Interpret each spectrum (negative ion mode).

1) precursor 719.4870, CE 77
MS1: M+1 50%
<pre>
78.9592 <27.1> (O3P-)
152.9960 <7.1> (C3H6O5P-)
253.1839 <4.5>
253.2175 <100.0> (C16H29O2-)
255.2335 <43.6> (C16H31O2-)
281.2495 <7.6> (C18H33O2-)
283.2578 <4.0>
719.4962 <4.9> (C38H72O10P- (precursor))
</pre>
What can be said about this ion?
Lipid: PG 16:0_16:1 (C38H73O10P, [M-H]-). Elutes at 143 s.

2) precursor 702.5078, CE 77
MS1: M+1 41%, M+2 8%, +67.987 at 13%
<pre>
78.9590 <15.1> (O3P-)
140.0120 <5.1> (C2H7NO4P-)
253.2177 <10.8> (C16H29O2-)
255.2333 <36.4> (C16H31O2-)
267.1965 <4.3> (C16H27O3-)
267.2330 <100.0> (C17H31O2-)
281.2498 <7.2> (C18H33O2-)
</pre>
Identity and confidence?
Head-group and chain ions give phosphatidylethanolamine: PE 16:0_17:1, C38H74NO8P, [M-H]-. Elutes at 143 s.

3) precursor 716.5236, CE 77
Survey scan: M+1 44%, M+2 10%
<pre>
78.9591 <20.0> (O3P-)
140.0123 <5.9> (C2H7NO4P-)
196.0387 <4.3> (C5H11NO5P-)
253.2172 <10.0> (C16H29O2-)
255.2330 <38.3> (C16H31O2-)
281.2487 <100.0> (C18H33O2-)
</pre>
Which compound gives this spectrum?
phosphatidylethanolamine; PE 16:0_18:1; C39H76NO8P; [M-H]-. Chain lengths come from the fragments; sn-positions and double-bond positions are open. Elutes at 144 s.

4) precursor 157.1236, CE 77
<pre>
59.0141 <88.5> (C2H3O2- loss of C7H14)
65.0147 <21.0>
73.9401 <9.7>
130.0411 <12.5>
157.1240 <100.0> (C9H17O2- (precursor))
</pre>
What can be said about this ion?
C9H17O2-; most likely C9H18O2 as [M-H]-. No structure assigned. (p = 0.98). Elutes at 144 s.
Chance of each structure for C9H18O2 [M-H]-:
- 0.10 3,5,5-trimethyl-hexanoic acid, CC(CC(=O)O)CC(C)(C)C
- 0.90 none of these

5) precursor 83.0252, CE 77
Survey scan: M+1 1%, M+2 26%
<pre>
40.0067 <7.7>
40.0193 <4.4> (C2H2N- loss of HNCO)
41.0146 <39.6>
41.9986 <5.8> (CNO- loss of C2H3N)
66.9593 <12.0>
68.0017 <6.0> (C2N2O-•)
83.0253 <100.0> (C3H3N2O- (precursor))
</pre>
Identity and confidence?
C3H3N2O-; most likely C3H4N2O as [M-H]-. No structure assigned. (p = 0.98). Elutes at 144 s.
Chance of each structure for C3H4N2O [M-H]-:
- 0.24 N-cyanoacetamide, CC(=O)NC#N
- 0.76 none of these

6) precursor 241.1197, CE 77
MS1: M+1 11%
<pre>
82.0300 <34.2> (C4H4NO-)
120.1132 <19.2>
141.1038 <45.1> (C7H13N2O-)
197.1296 <100.0> (C10H17N2O2- loss of CO2)
218.8289 <18.3>
232.0479 <19.4>
241.1208 <42.1> (C11H17N2O4- (precursor))
</pre>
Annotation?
C11H17N2O4-; most likely C11H18N2O4 as [M-H]-. No structure assigned. (p = 0.93). Elutes at 144 s.
Chance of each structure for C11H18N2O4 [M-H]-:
- 0.18 Pyroglutamylleucine, CC(C)CC(NC(=O)C1CCC(=O)N1)C(=O)O
- 0.10 PyroglutamylIsoleucine, CCC(C)C(NC(=O)C1CCC(=O)N1)C(=O)O
- 0.72 none of these

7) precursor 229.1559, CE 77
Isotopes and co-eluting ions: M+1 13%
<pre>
116.0724 <39.3> (C5H10NO2-)
130.0875 <28.4> (C6H12NO2- loss of C5H9NO)
185.1668 <62.1> (C10H21N2O- loss of CO2)
229.1569 <100.0> (C11H21N2O3- (precursor))
</pre>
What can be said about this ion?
C11H21N2O3-; most likely C11H22N2O3 as [M-H]-. No structure assigned. (p = 1.00). Elutes at 144 s.
Chance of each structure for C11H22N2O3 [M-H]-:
- 0.24 Valylleucine, CC(C)CC(NC(=O)C(N)C(C)C)C(=O)O
- 0.15 ValylIsoleucine, CCC(C)C(NC(=O)C(N)C(C)C)C(=O)O
- 0.03 Leucylvaline, CC(C)CC(N)C(=O)NC(C(=O)O)C(C)C
- 0.58 none of these

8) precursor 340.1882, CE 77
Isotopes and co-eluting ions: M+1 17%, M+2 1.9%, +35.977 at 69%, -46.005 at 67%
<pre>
82.0302 <8.0> (C4H4NO-)
112.0403 <6.0> (C5H6NO2-)
116.0719 <100.0> (C5H10NO2-)
127.0513 <9.6> (C5H7N2O2-)
130.0873 <38.1> (C6H12NO2-)
155.0838 <7.8>
179.1188 <5.9> (C10H15N2O-)
180.1035 <18.9> (C10H14NO2-)
183.1140 <10.1> (C9H15N2O2-)
185.1667 <12.3> (C10H21N2O-)
209.0944 <6.0> (C10H13N2O3-)
223.1086 <43.1> (C11H15N2O3-)
296.1980 <33.4> (C15H26N3O3- loss of CO2)
340.1875 <55.6> (C16H26N3O5- (precursor))
</pre>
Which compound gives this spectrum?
Ion formula C16H26N3O5-; adduct and structure open. (p = 0.99). Elutes at 145 s.

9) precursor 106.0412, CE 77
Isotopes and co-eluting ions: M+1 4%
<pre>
41.0146 <82.1>
64.0193 <10.8> (C4H2N- loss of CH2N2)
65.0146 <13.6> (C3HN2- loss of C2H3N)
106.0413 <100.0> (C5H4N3- (precursor))
</pre>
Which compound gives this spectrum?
Ion formula C5H4N3-; adduct and structure open. Possibly formed in the source. (p = 1.00). Elutes at 145 s.

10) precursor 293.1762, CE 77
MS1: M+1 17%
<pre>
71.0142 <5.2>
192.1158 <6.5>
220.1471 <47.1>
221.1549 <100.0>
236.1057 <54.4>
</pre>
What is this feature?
Unassigned. Elutes at 146 s.

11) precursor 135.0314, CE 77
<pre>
65.0146 <14.0> (C3HN2- loss of C2H2N2O)
66.0100 <8.6>
92.0256 <66.0> (C4H2N3- loss of HNCO)
99.9260 <13.7>
135.0317 <100.0> (C5H3N4O- (precursor))
</pre>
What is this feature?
Ion formula C5H3N4O-; adduct and structure open. Likely class: Imidazopyrimidines. (p = 1.00). Elutes at 146 s.

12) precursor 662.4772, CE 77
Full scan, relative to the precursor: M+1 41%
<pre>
78.9591 <16.2> (O3P-)
140.0123 <5.7> (C2H7NO4P-)
227.2018 <100.0> (C14H27O2-)
255.2330 <41.6> (C16H31O2-)
</pre>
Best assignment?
Lipid: PE 14:0_16:0 (C35H70NO8P, [M-H]-). Elutes at 146 s.

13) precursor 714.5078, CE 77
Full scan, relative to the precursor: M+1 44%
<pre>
78.9592 <20.4> (O3P-)
140.0122 <6.6> (C2H7NO4P-)
253.2176 <100.0> (C16H29O2-)
281.2488 <64.4> (C18H33O2-)
</pre>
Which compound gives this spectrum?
Fragments are those of a phosphatidylethanolamine. Mass fits PE 16:1_18:1, C39H74NO8P, as [M-H]-. Double-bond positions are not determined. Elutes at 147 s.

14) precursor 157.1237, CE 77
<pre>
41.0129 <11.9>
59.0139 <100.0> (C2H3O2- loss of C7H14)
62.9694 <10.2>
91.9961 <9.4>
157.1240 <99.9> (C9H17O2- (precursor))
</pre>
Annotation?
C9H17O2-; most likely C9H18O2 as [M-H]-. No structure assigned. (p = 0.90). Elutes at 147 s.
Chance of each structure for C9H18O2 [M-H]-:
- 0.28 Heptyl acetate, CCCCCCCOC(C)=O
- 0.72 none of these

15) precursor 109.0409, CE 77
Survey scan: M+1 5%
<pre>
40.0194 <20.5> (C2H2N- loss of C3H3NO)
41.9986 <25.5> (CNO- loss of C4H5N)
50.0037 <31.2> (C3N- loss of C2H5NO)
58.0300 <16.6>
65.0148 <20.9> (C3HN2- loss of C2H4O)
67.0303 <100.0> (C3H3N2- loss of C2H2O)
82.0302 <23.2> (C4H4NO- loss of HCN)
109.0410 <62.2> (C5H5N2O- (precursor))
</pre>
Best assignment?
C5H5N2O-; most likely C5H6N2O as [M-H]-. No structure assigned. (p = 0.99). Elutes at 148 s.
Chance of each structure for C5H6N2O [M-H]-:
- 0.31 N-[(Z)-2-cyanoethenyl]acetamide, CC(=O)NC=CC#N
- 0.08 N-(1-cyanoethenyl)acetamide, C=C(C#N)NC(C)=O
- 0.61 none of these

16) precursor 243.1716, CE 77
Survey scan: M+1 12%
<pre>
110.0258 <23.0> (C5H4NO2-)
123.9012 <21.2>
130.0880 <52.3> (C6H12NO2-)
199.1821 <61.1> (C11H23N2O- loss of CO2)
243.1710 <100.0> (C12H23N2O3- (precursor))
</pre>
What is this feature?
C12H23N2O3-; most likely C12H24N2O3 as [M-H]-. No structure assigned. Likely class: Carboxylic acids and derivatives. (p = 0.99). Elutes at 148 s.
Chance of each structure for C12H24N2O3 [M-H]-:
- 0.15 H-Leu-Ile-OH, CCC(C)C(NC(=O)C(N)CC(C)C)C(=O)O
- 0.08 Leucylleucine, CC(C)CC(N)C(=O)NC(CC(C)C)C(=O)O
- 0.07 Isoleucylisoleucine, CCC(C)C(N)C(=O)NC(C(=O)O)C(C)CC
- 0.05 H-Ile-Leu-OH, CCC(C)C(N)C(=O)NC(CC(C)C)C(=O)O
- 0.65 none of these

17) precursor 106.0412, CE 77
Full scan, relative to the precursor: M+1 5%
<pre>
41.0146 <73.0>
64.0193 <10.9> (C4H2N- loss of CH2N2)
65.0145 <13.6> (C3HN2- loss of C2H3N)
106.0413 <100.0> (C5H4N3- (precursor))
</pre>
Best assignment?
Ion formula C5H4N3-; adduct and structure open. (p = 1.00). Elutes at 149 s.

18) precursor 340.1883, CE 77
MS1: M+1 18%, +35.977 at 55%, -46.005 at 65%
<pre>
82.0302 <8.6> (C4H4NO-)
112.0406 <10.2> (C5H6NO2-)
116.0719 <100.0> (C5H10NO2-)
127.0522 <13.1> (C5H7N2O2-)
130.0878 <40.0> (C6H12NO2-)
180.1039 <14.5> (C10H14NO2-)
183.1144 <8.8> (C9H15N2O2-)
185.1668 <13.4> (C10H21N2O-)
197.1296 <6.2> (C10H17N2O2-)
209.0941 <10.5> (C10H13N2O3-)
223.1091 <35.0> (C11H15N2O3-)
239.1273 <6.6>
296.1969 <27.2>
340.1885 <40.3> (C16H26N3O5- (precursor))
</pre>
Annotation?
Ion formula C16H26N3O5-; adduct and structure open. (p = 0.99). Elutes at 149 s.

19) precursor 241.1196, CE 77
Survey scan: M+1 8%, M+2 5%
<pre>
53.0845 <19.9>
82.0300 <31.1> (C4H4NO-)
112.0409 <28.0> (C5H6NO2-)
123.0647 <21.9>
197.1306 <100.0> (C10H17N2O2- loss of CO2)
241.1199 <78.7> (C11H17N2O4- (precursor))
</pre>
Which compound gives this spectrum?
C11H17N2O4-; most likely C11H18N2O4 as [M-H]-. No structure assigned. Likely class: Carboxylic acids and derivatives. (p = 0.98). Elutes at 149 s.
Chance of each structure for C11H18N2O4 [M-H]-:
- 0.12 Pyroglutamylleucine, CC(C)CC(NC(=O)C1CCC(=O)N1)C(=O)O
- 0.04 PyroglutamylIsoleucine, CCC(C)C(NC(=O)C1CCC(=O)N1)C(=O)O
- 0.84 none of these

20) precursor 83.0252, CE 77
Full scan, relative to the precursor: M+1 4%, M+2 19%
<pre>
40.0067 <24.3>
40.0193 <16.1> (C2H2N- loss of HNCO)
41.0146 <73.7>
41.9986 <9.8> (CNO- loss of C2H3N)
66.9594 <23.5>
68.0018 <16.1> (C2N2O-•)
83.0253 <100.0> (C3H3N2O- (precursor))
</pre>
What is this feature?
C3H3N2O-; most likely C3H4N2O as [M-H]-. No structure assigned. (p = 0.95). Elutes at 149 s.
Chance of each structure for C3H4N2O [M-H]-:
- 0.43 N-cyanoacetamide, CC(=O)NC#N
- 0.57 none of these

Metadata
Species: Escherichia coli
Mass spectrometer: Thermo Orbitrap Exploris 240
Strain: clinical isolate
Material: bacterial cell pellet
Dose: 4x MIC
Time: 0 h
Study: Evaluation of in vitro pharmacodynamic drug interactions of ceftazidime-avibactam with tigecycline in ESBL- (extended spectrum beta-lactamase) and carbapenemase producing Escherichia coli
